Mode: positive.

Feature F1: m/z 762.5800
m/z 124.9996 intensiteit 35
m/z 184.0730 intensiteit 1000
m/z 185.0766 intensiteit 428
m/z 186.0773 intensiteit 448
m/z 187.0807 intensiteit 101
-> Unassigned. It comes off at 1144 s.

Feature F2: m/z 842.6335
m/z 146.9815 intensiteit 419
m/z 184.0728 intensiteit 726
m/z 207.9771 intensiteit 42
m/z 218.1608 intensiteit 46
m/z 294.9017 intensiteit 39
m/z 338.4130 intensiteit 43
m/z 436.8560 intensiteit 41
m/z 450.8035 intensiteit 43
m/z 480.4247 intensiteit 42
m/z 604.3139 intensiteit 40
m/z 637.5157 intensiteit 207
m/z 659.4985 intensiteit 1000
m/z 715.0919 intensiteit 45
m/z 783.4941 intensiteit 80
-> Unassigned. It comes off at 1160 s.

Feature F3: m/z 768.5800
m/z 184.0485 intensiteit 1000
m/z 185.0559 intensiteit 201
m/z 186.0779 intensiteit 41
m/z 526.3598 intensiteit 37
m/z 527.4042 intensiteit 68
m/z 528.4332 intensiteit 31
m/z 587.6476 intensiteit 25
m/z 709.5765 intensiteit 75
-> Not annotated. It comes off at 1192 s.

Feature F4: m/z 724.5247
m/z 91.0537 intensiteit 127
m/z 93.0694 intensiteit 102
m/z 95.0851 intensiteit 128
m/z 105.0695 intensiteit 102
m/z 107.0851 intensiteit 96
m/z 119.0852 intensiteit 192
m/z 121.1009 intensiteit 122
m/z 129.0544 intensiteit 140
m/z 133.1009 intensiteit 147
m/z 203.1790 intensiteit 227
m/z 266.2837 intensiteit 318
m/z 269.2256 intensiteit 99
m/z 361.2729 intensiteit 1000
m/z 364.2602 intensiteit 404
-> Ion formula C41H75NO7P+; adduct and structure open. Likely class: Glycerophospholipids. It comes off at 1214 s.
Peak assignments: 91.0537 C7H7+; 93.0694 C7H9+; 95.0851 C7H11+; 105.0695 C8H9+; 107.0851 C8H11+; 119.0852 C9H11+; 121.1009 C9H13+; 129.0544 C6H9O3+; 133.1009 C10H13+; 203.1790 C15H23+; 266.2837 C18H36N+; 269.2256 C20H29+; 361.2729 C23H37O3+; 364.2602 C18H39NO4P+

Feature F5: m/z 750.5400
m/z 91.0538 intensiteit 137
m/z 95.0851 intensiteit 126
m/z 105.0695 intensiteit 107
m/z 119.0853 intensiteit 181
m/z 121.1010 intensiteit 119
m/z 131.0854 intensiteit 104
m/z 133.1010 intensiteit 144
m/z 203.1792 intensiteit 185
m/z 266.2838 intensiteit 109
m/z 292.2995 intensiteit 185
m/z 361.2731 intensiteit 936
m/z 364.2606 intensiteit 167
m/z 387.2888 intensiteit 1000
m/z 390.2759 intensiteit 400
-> Ion formula C43H77NO7P+; adduct and structure open. Likely class: Glycerophospholipids. It comes off at 1222 s.
Peak assignments: 91.0538 C7H7+; 95.0851 C7H11+; 105.0695 C8H9+; 119.0853 C9H11+; 121.1010 C9H13+; 131.0854 C10H11+; 133.1010 C10H13+; 203.1792 C15H23+; 266.2838 C18H36N+; 292.2995 C20H38N+; 361.2731 C23H37O3+; 364.2606 C18H39NO4P+; 387.2888 C25H39O3+; 390.2759 C20H41NO4P+

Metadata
MS platform: LTQ Velos ETD
Sample: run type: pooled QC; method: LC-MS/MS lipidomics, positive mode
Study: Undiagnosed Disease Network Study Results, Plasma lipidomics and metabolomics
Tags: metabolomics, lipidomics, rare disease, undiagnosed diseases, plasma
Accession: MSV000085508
